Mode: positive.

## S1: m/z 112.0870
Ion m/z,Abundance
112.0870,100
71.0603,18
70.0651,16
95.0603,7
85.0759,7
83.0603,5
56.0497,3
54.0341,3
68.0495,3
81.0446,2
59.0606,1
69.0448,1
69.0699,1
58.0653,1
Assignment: Composition C5H10N3+; not identified further. RT 9.8 min.
Peak formulas, by exact mass: 112.0870 = C5H10N3+ precursor | 95.0603 = C5H7N2+ | 85.0759 = C4H9N2+ | 83.0603 = C4H7N2+ | 81.0446 = C4H5N2+ | 71.0603 = C3H7N2+ | 70.0651 = C4H8N+ | 69.0448 = C3H5N2+ | 68.0495 = C4H6N+ | 59.0606 = C2H7N2+ | 58.0653 = C3H8N+ | 56.0497 = C3H6N+ | 54.0341 = C3H4N+

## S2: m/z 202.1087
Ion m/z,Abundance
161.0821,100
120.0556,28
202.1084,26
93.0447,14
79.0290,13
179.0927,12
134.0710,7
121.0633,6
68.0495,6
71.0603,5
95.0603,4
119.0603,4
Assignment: Composition C10H12N5+; not identified further. RT 9.8 min.
Peak formulas, by exact mass: 202.1084 = C10H12N5+ precursor | 161.0821 = C8H9N4+ | 134.0710 = C7H8N3+ | 120.0556 = C6H6N3+ | 119.0603 = C7H7N2+ | 95.0603 = C5H7N2+ | 93.0447 = C5H5N2+ | 79.0290 = C4H3N2+ | 71.0603 = C3H7N2+ | 68.0495 = C4H6N+

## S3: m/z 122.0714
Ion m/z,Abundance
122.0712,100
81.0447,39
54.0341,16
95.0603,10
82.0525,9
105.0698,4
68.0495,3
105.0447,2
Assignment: Composition C6H8N3+; not identified further. RT 9.8 min.
Peak formulas, by exact mass: 122.0712 = C6H8N3+ precursor | 105.0447 = C6H5N2+ | 95.0603 = C5H7N2+ | 81.0447 = C4H5N2+ | 68.0495 = C4H6N+ | 54.0341 = C3H4N+

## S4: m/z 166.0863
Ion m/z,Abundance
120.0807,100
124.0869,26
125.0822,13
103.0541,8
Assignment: Phenylalanine, NC(Cc1ccccc1)C(=O)O; C9H11NO2, [M+H]+. No standard was run. Class: Carboxylic acids and derivatives. RT 9.8 min.
Peak formulas, by exact mass: 120.0807 = C8H10N+ phenylalanine immonium | 103.0541 = C8H7+
Possible structures for C9H11NO2 [M+H]+ (probability): Phenylalanine, NC(Cc1ccccc1)C(=O)O: 0.90 | none of these: 0.10

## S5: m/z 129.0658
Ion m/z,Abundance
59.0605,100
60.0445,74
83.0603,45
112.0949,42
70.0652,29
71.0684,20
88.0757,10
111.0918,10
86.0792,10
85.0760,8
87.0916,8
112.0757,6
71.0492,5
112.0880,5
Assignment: Composition C5H9N2O2+; not identified further. RT 9.8 min.
Peak formulas, by exact mass: 85.0760 = C4H9N2+ | 83.0603 = C4H7N2+ | 71.0492 = C4H7O+ | 70.0652 = C4H8N+ | 60.0445 = C2H6NO+ | 59.0605 = C2H7N2+

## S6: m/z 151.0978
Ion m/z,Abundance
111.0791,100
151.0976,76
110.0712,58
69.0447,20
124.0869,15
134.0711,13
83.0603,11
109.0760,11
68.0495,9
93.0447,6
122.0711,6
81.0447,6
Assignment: Composition C7H11N4+; not identified further. RT 9.9 min.
Peak formulas, by exact mass: 151.0976 = C7H11N4+ precursor | 134.0711 = C7H8N3+ | 124.0869 = C6H10N3+ | 122.0711 = C6H8N3+ | 110.0712 = C5H8N3+ | 109.0760 = C6H9N2+ | 93.0447 = C5H5N2+ | 83.0603 = C4H7N2+ | 81.0447 = C4H5N2+ | 69.0447 = C3H5N2+ | 68.0495 = C4H6N+

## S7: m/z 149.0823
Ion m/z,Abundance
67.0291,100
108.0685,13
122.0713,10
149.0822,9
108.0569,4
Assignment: Composition C7H9N4+; not identified further. RT 9.9 min.
Peak formulas, by exact mass: 149.0822 = C7H9N4+ precursor | 122.0713 = C6H8N3+ | 108.0685 = C6H8N2+• | 67.0291 = C3H3N2+

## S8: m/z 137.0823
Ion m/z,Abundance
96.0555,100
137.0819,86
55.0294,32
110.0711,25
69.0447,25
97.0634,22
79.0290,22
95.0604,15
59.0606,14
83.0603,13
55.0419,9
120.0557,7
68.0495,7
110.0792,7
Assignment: Composition C6H9N4+; not identified further. RT 9.9 min.
Peak formulas, by exact mass: 137.0819 = C6H9N4+ precursor | 120.0557 = C6H6N3+ | 110.0711 = C5H8N3+ | 96.0555 = C4H6N3+ | 95.0604 = C5H7N2+ | 83.0603 = C4H7N2+ | 79.0290 = C4H3N2+ | 69.0447 = C3H5N2+ | 68.0495 = C4H6N+ | 59.0606 = C2H7N2+ | 55.0294 = C2H3N2+

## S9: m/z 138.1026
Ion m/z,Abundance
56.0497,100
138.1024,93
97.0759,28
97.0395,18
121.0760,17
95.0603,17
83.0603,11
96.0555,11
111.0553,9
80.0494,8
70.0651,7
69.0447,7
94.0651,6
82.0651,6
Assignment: Composition C7H12N3+; not identified further. RT 9.9 min.
Peak formulas, by exact mass: 138.1024 = C7H12N3+ precursor | 121.0760 = C7H9N2+ | 97.0759 = C5H9N2+ | 96.0555 = C4H6N3+ | 95.0603 = C5H7N2+ | 94.0651 = C6H8N+ | 83.0603 = C4H7N2+ | 82.0651 = C5H8N+ | 80.0494 = C5H6N+ | 70.0651 = C4H8N+ | 69.0447 = C3H5N2+ | 56.0497 = C3H6N+

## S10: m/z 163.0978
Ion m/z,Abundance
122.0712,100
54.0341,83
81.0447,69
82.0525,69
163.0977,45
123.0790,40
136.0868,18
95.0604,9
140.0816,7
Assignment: Composition C8H11N4+; not identified further. RT 9.9 min.
Peak formulas, by exact mass: 163.0977 = C8H11N4+ precursor | 136.0868 = C7H10N3+ | 123.0790 = C6H9N3+• | 122.0712 = C6H8N3+ | 95.0604 = C5H7N2+ | 81.0447 = C4H5N2+ | 54.0341 = C3H4N+

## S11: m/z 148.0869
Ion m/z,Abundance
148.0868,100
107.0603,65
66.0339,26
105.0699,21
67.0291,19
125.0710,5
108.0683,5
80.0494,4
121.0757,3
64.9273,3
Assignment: Composition C8H10N3+; not identified further. RT 9.9 min.
Peak formulas, by exact mass: 148.0868 = C8H10N3+ precursor | 121.0757 = C7H9N2+ | 107.0603 = C6H7N2+ | 80.0494 = C5H6N+ | 67.0291 = C3H3N2+ | 66.0339 = C4H4N+

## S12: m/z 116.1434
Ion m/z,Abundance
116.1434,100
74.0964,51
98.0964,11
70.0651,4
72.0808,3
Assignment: Likely formula C7H17N ([M+H]+, ion C7H18N+). Class: Organonitrogen compounds. RT 9.9 min.
Peak formulas, by exact mass: 116.1434 = C7H18N+ precursor | 74.0964 = C4H12N+ | 72.0808 = C4H10N+
Possible structures for C7H17N [M+H]+ (probability): N,N-diethylpropan-2-amine, CCN(CC)C(C)C: 0.10 | CCCN(CC)CC: 0.06 | none of these: 0.84

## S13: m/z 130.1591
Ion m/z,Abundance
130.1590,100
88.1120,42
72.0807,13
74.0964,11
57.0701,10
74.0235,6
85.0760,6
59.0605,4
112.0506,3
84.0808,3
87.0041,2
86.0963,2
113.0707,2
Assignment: Composition C8H20N+; not identified further. RT 9.9 min.
Peak formulas, by exact mass: 130.1590 = C8H20N+ precursor | 88.1120 = C5H14N+ | 86.0963 = C5H12N+ | 74.0964 = C4H12N+ | 72.0807 = C4H10N+ | 57.0701 = C4H9+

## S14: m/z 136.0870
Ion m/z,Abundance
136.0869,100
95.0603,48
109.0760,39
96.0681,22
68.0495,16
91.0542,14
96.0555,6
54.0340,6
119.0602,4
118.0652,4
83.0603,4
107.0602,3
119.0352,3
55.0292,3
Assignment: Composition C7H10N3+; not identified further. RT 9.9 min.
Peak formulas, by exact mass: 136.0869 = C7H10N3+ precursor | 119.0602 = C7H7N2+ | 109.0760 = C6H9N2+ | 107.0602 = C6H7N2+ | 96.0555 = C4H6N3+ | 95.0603 = C5H7N2+ | 83.0603 = C4H7N2+ | 68.0495 = C4H6N+ | 55.0292 = C2H3N2+ | 54.0340 = C3H4N+

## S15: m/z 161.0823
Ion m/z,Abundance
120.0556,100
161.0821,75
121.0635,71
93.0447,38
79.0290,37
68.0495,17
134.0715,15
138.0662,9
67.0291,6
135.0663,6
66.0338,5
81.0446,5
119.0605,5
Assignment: Composition C8H9N4+; not identified further. RT 9.9 min.
Peak formulas, by exact mass: 161.0821 = C8H9N4+ precursor | 135.0663 = C6H7N4+ | 134.0715 = C7H8N3+ | 121.0635 = C6H7N3+• | 120.0556 = C6H6N3+ | 119.0605 = C7H7N2+ | 93.0447 = C5H5N2+ | 81.0446 = C4H5N2+ | 79.0290 = C4H3N2+ | 68.0495 = C4H6N+ | 67.0291 = C3H3N2+ | 66.0338 = C4H4N+

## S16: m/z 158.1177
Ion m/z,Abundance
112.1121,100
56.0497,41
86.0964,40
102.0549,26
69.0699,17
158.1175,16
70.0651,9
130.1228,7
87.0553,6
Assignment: Likely formula C8H15NO2 ([M+H]+, ion C8H16NO2+). Class: Carboxylic acids and derivatives. RT 9.9 min.
Peak formulas, by exact mass: 158.1175 = C8H16NO2+ precursor | 130.1228 = C7H16NO+ | 112.1121 = C7H14N+ | 102.0549 = C4H8NO2+ | 86.0964 = C5H12N+ | 70.0651 = C4H8N+ | 69.0699 = C5H9+ | 56.0497 = C3H6N+
Possible structures for C8H15NO2 [M+H]+ (probability): 2-(ethenylamino)-4-methylpentanoic acid, C=CNC(CC(C)C)C(=O)O: 0.13 | 2-methyl-4-(2-methylpropyl)-1,3-oxazolidin-5-one, CC(C)CC1NC(C)OC1=O: 0.04 | none of these: 0.83

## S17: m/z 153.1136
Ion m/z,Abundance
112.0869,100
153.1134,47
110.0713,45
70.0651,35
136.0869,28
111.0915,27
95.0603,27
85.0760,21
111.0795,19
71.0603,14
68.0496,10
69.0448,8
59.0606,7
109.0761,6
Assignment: Composition C7H13N4+; not identified further. RT 9.9 min.
Peak formulas, by exact mass: 153.1134 = C7H13N4+ precursor | 136.0869 = C7H10N3+ | 112.0869 = C5H10N3+ | 111.0915 = C6H11N2+ | 110.0713 = C5H8N3+ | 109.0761 = C6H9N2+ | 95.0603 = C5H7N2+ | 85.0760 = C4H9N2+ | 71.0603 = C3H7N2+ | 70.0651 = C4H8N+ | 69.0448 = C3H5N2+ | 68.0496 = C4H6N+ | 59.0606 = C2H7N2+

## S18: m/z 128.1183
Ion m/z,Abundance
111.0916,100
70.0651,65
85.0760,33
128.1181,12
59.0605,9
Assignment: Composition C6H14N3+; not identified further. RT 9.9 min.
Peak formulas, by exact mass: 128.1181 = C6H14N3+ precursor | 111.0916 = C6H11N2+ | 85.0760 = C4H9N2+ | 70.0651 = C4H8N+ | 59.0605 = C2H7N2+
Possible structures for C6H13N3 [M+H]+ (probability): 2-(2-methyl-4,5-dihydroimidazol-1-yl)ethanamine, CC1=NCCN1CCN: 0.10 | none of these: 0.90

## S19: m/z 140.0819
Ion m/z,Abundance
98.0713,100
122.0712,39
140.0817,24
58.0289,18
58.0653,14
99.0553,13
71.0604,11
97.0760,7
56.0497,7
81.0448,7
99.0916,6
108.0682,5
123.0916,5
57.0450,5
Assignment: Likely formula C6H9N3O ([M+H]+, ion C6H10N3O+). RT 9.9 min.
Peak formulas, by exact mass: 140.0817 = C6H10N3O+ precursor | 122.0712 = C6H8N3+ | 99.0553 = C4H7N2O+ | 98.0713 = C4H8N3+ | 97.0760 = C5H9N2+ | 81.0448 = C4H5N2+ | 71.0604 = C3H7N2+ | 58.0653 = C3H8N+ | 58.0289 = C2H4NO+ | 57.0450 = C2H5N2+ | 56.0497 = C3H6N+

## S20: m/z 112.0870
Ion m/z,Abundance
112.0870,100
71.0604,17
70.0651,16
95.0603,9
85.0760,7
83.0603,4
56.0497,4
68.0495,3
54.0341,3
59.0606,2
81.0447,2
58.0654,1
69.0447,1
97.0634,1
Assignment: Composition C5H10N3+; not identified further. RT 9.9 min.
Peak formulas, by exact mass: 112.0870 = C5H10N3+ precursor | 95.0603 = C5H7N2+ | 85.0760 = C4H9N2+ | 83.0603 = C4H7N2+ | 81.0447 = C4H5N2+ | 71.0604 = C3H7N2+ | 70.0651 = C4H8N+ | 69.0447 = C3H5N2+ | 68.0495 = C4H6N+ | 59.0606 = C2H7N2+ | 58.0654 = C3H8N+ | 56.0497 = C3H6N+ | 54.0341 = C3H4N+

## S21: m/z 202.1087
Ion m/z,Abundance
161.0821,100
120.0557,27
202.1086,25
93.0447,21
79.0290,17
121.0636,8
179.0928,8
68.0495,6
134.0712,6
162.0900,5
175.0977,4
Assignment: Composition C10H12N5+; not identified further. RT 9.9 min.
Peak formulas, by exact mass: 202.1086 = C10H12N5+ precursor | 175.0977 = C9H11N4+ | 161.0821 = C8H9N4+ | 134.0712 = C7H8N3+ | 120.0557 = C6H6N3+ | 93.0447 = C5H5N2+ | 79.0290 = C4H3N2+ | 68.0495 = C4H6N+

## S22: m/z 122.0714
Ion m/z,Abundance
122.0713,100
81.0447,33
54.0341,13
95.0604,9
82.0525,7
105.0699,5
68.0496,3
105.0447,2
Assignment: Composition C6H8N3+; not identified further. RT 9.9 min.
Peak formulas, by exact mass: 122.0713 = C6H8N3+ precursor | 105.0447 = C6H5N2+ | 95.0604 = C5H7N2+ | 81.0447 = C4H5N2+ | 68.0496 = C4H6N+ | 54.0341 = C3H4N+

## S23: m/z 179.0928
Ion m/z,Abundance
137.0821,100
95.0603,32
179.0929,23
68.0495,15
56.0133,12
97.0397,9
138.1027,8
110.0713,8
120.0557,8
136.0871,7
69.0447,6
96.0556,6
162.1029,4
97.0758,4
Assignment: Tentative composition C8H11N4O+. RT 9.9 min.
Peak formulas, by exact mass: 179.0929 = C8H11N4O+ precursor | 137.0821 = C6H9N4+ | 136.0871 = C7H10N3+ | 120.0557 = C6H6N3+ | 110.0713 = C5H8N3+ | 97.0758 = C5H9N2+ | 97.0397 = C4H5N2O+ | 96.0556 = C4H6N3+ | 95.0603 = C5H7N2+ | 69.0447 = C3H5N2+ | 68.0495 = C4H6N+ | 56.0133 = C2H2NO+

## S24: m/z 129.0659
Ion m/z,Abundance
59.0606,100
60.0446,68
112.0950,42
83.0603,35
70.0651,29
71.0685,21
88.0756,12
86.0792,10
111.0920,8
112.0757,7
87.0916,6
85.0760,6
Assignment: Composition C5H9N2O2+; not identified further. RT 9.9 min.
Peak formulas, by exact mass: 85.0760 = C4H9N2+ | 83.0603 = C4H7N2+ | 70.0651 = C4H8N+ | 60.0446 = C2H6NO+ | 59.0606 = C2H7N2+

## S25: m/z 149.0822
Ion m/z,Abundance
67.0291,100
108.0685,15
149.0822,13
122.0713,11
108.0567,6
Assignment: Composition C7H9N4+; not identified further. RT 9.9 min.
Peak formulas, by exact mass: 149.0822 = C7H9N4+ precursor | 122.0713 = C6H8N3+ | 108.0685 = C6H8N2+• | 67.0291 = C3H3N2+

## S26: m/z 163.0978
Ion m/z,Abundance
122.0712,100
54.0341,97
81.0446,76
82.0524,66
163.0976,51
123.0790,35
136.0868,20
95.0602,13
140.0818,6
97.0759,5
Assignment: Composition C8H11N4+; not identified further. RT 9.9 min.
Peak formulas, by exact mass: 163.0976 = C8H11N4+ precursor | 136.0868 = C7H10N3+ | 123.0790 = C6H9N3+• | 122.0712 = C6H8N3+ | 97.0759 = C5H9N2+ | 95.0602 = C5H7N2+ | 81.0446 = C4H5N2+ | 54.0341 = C3H4N+

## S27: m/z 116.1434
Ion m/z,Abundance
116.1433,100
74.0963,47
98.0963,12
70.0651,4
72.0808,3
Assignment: Likely formula C7H17N ([M+H]+, ion C7H18N+). Class: Organonitrogen compounds. RT 9.9 min.
Peak formulas, by exact mass: 116.1433 = C7H18N+ precursor | 74.0963 = C4H12N+ | 72.0808 = C4H10N+
Possible structures for C7H17N [M+H]+ (probability): N,N-diethylpropan-2-amine, CCN(CC)C(C)C: 0.10 | CCCN(CC)CC: 0.06 | none of these: 0.84

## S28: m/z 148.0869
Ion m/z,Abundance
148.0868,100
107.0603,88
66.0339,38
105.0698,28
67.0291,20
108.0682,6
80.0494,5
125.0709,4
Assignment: Composition C8H10N3+; not identified further. RT 9.9 min.
Peak formulas, by exact mass: 148.0868 = C8H10N3+ precursor | 107.0603 = C6H7N2+ | 80.0494 = C5H6N+ | 67.0291 = C3H3N2+ | 66.0339 = C4H4N+

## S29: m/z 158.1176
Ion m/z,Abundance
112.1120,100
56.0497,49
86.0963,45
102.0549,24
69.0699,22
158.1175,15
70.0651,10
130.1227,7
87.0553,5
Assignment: Likely formula C8H15NO2 ([M+H]+, ion C8H16NO2+). Class: Carboxylic acids and derivatives. RT 9.9 min.
Peak formulas, by exact mass: 158.1175 = C8H16NO2+ precursor | 130.1227 = C7H16NO+ | 112.1120 = C7H14N+ | 102.0549 = C4H8NO2+ | 86.0963 = C5H12N+ | 70.0651 = C4H8N+ | 69.0699 = C5H9+ | 56.0497 = C3H6N+
Possible structures for C8H15NO2 [M+H]+ (probability): 2-(ethenylamino)-4-methylpentanoic acid, C=CNC(CC(C)C)C(=O)O: 0.13 | 2-methyl-4-(2-methylpropyl)-1,3-oxazolidin-5-one, CC(C)CC1NC(C)OC1=O: 0.04 | none of these: 0.83

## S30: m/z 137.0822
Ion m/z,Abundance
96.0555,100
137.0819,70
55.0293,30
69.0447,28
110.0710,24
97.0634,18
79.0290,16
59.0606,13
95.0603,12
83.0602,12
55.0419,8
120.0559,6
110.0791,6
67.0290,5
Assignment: Composition C6H9N4+; not identified further. RT 9.9 min.
Peak formulas, by exact mass: 137.0819 = C6H9N4+ precursor | 120.0559 = C6H6N3+ | 110.0710 = C5H8N3+ | 96.0555 = C4H6N3+ | 95.0603 = C5H7N2+ | 83.0602 = C4H7N2+ | 79.0290 = C4H3N2+ | 69.0447 = C3H5N2+ | 67.0290 = C3H3N2+ | 59.0606 = C2H7N2+ | 55.0293 = C2H3N2+

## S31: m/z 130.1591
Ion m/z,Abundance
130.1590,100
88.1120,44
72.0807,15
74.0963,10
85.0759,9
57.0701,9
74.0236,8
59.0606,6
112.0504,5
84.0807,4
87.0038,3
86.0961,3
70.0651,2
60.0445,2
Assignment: Composition C8H20N+; not identified further. Class: Organonitrogen compounds. RT 9.9 min.
Peak formulas, by exact mass: 130.1590 = C8H20N+ precursor | 88.1120 = C5H14N+ | 86.0961 = C5H12N+ | 74.0963 = C4H12N+ | 72.0807 = C4H10N+ | 57.0701 = C4H9+

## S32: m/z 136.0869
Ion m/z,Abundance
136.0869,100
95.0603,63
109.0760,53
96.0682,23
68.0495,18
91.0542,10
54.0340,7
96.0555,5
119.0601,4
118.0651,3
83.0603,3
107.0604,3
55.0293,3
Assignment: Composition C7H10N3+; not identified further. RT 9.9 min.
Peak formulas, by exact mass: 136.0869 = C7H10N3+ precursor | 119.0601 = C7H7N2+ | 109.0760 = C6H9N2+ | 107.0604 = C6H7N2+ | 96.0555 = C4H6N3+ | 95.0603 = C5H7N2+ | 83.0603 = C4H7N2+ | 68.0495 = C4H6N+ | 55.0293 = C2H3N2+ | 54.0340 = C3H4N+

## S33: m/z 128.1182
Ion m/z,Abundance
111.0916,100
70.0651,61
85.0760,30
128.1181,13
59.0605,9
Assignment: Composition C6H14N3+; not identified further. RT 10.0 min.
Peak formulas, by exact mass: 128.1181 = C6H14N3+ precursor | 111.0916 = C6H11N2+ | 85.0760 = C4H9N2+ | 70.0651 = C4H8N+ | 59.0605 = C2H7N2+
Possible structures for C6H13N3 [M+H]+ (probability): 2-(2-methyl-4,5-dihydroimidazol-1-yl)ethanamine, CC1=NCCN1CCN: 0.10 | none of these: 0.90

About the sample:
Source: Mus musculus
MS platform: Q Exactive
Dataset: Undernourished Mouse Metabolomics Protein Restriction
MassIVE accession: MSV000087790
